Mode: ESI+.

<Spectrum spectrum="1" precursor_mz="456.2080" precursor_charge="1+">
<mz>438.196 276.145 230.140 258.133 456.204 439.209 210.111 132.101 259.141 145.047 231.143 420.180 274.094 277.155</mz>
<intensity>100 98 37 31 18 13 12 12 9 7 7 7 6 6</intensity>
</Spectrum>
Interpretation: Ion C18H34NO12+, likely [M+H]+ of C18H33NO12; structure open. RT = 0.5 min.
Annotated peaks: 456.204 C18H34NO12+ precursor; 438.196 C18H32NO11+ (loss of H2O); 276.145 C12H22NO6+; 258.133 C12H20NO5+; 230.140 C11H20NO4+; 210.111 C11H16NO3+; 132.101 C6H14NO2+
Ranked candidates for C18H33NO12 [M+H]+: CC(C)CC(NCC1(O)OCC(O)C(OC2OC(CO)C(O)C(O)C2O)C1O)C(=O)O: 30%; CC(C)CC(NCC1(O)OC(CO)C(OC2OC(CO)C(O)C(O)C2O)C1O)C(=O)O: 20%; something else: 50%

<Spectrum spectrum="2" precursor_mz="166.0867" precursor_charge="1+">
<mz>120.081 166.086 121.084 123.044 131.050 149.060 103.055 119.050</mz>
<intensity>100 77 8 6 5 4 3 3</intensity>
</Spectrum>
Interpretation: Ion formula C9H12NO2+; adduct and structure open. Likely class: Carboxylic acids and derivatives. RT = 0.5 min.
Annotated peaks: 166.086 C9H12NO2+ precursor; 131.050 C9H7O+ (loss of H2O + NH3); 123.044 C7H7O2+ (loss of C2H5N); 120.081 C8H10N+ (loss of CH2O2)

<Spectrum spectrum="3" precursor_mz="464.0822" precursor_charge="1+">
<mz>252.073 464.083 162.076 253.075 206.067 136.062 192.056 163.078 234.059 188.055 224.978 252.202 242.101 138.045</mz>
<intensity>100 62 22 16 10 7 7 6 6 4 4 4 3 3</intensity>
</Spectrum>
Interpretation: [M+H]+ of C14H18N5O11P. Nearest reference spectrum 2-[[9-[(2S,3S,4R,5R)-3,4-dihydroxy-5-(phosphonooxymethyl)oxolan-2-yl]purin-6-yl]amino]butanedioic acid, O=C(O)CC(Nc1ncnc2c1ncn2C1OC(COP(=O)(O)O)C(O)C1O)C(=O)O; the fit is partial, so an isomer is as likely. RT = 0.8 min.
Annotated peaks: 464.083 C14H19N5O11P+ precursor; 162.076 C6H12NO4+

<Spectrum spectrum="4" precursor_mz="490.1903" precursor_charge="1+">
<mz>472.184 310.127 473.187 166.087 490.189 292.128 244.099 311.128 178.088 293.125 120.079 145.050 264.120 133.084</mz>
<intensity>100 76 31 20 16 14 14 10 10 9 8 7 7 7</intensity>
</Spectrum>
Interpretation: Ion C21H32NO12+, likely [M+H]+ of C21H31NO12; structure open. RT = 0.8 min.
Annotated peaks: 490.189 C21H32NO12+ precursor; 472.184 C21H30NO11+ (loss of H2O); 310.127 C15H20NO6+; 293.125 C12H21O8+; 244.099 C14H14NO3+; 178.088 C10H12NO2+; 166.087 C9H12NO2+; 145.050 C6H9O4+
Ranked candidates for C21H31NO12 [M+H]+: O=C(O)C(Cc1ccccc1)NCC1(O)OCC(O)C(OC2OC(CO)C(O)C(O)C2O)C1O: 30%; O=C(O)C(Cc1ccccc1)NCC1(O)OC(CO)C(OC2OC(CO)C(O)C(O)C2O)C1O (in silico): 5%; something else: 65%

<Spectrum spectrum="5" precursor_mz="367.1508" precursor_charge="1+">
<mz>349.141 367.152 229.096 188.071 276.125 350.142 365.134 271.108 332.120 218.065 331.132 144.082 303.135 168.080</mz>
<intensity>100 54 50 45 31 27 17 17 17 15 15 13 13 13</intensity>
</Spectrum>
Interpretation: Ion C17H23N2O7+, likely [M+H]+ of C17H22N2O7; structure open. RT = 1.7 min.
Annotated peaks: 367.152 C17H23N2O7+ precursor; 349.141 C17H21N2O6+ (loss of H2O); 331.132 C17H19N2O5+ (loss of 2 H2O); 303.135 C16H19N2O4+ (loss of CH2O2 + H2O); 276.125 C15H18NO4+ (loss of C2H5NO3); 271.108 C15H15N2O3+ (loss of C2H8O4); 229.096 C13H13N2O2+; 218.065 C8H12NO6+; 188.071 C11H10NO2+; 168.080 C12H10N+; 144.082 C10H10N+
Ranked candidates for C17H22N2O7 [M+H]+: 1-beta-D-Glucopyranosyl-L-tryptophan, NC(Cc1cn(C2OC(CO)C(O)C(O)C2O)c2ccccc12)C(=O)O: 22%; Tryptophan 2-C-mannoside, NC(Cc1c(C2OC(CO)C(O)C(O)C2O)[nH]c2ccccc12)C(=O)O: 7%; O=C(O)C1Cc2c([nH]c3ccccc23)C(C(O)C(O)C(O)C(O)CO)N1: 4%; NC(Cc1c[nH]c2ccccc12)C(=O)OC1C(O)OC(CO)C(O)C1O: 3%; something else: 64%

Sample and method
Organism or sample type: Mus musculus
Mass spectrometer: Bruker impact HD (Q-TOF)
Time: embryonic day 17.5
Material: maternal liver
Dataset: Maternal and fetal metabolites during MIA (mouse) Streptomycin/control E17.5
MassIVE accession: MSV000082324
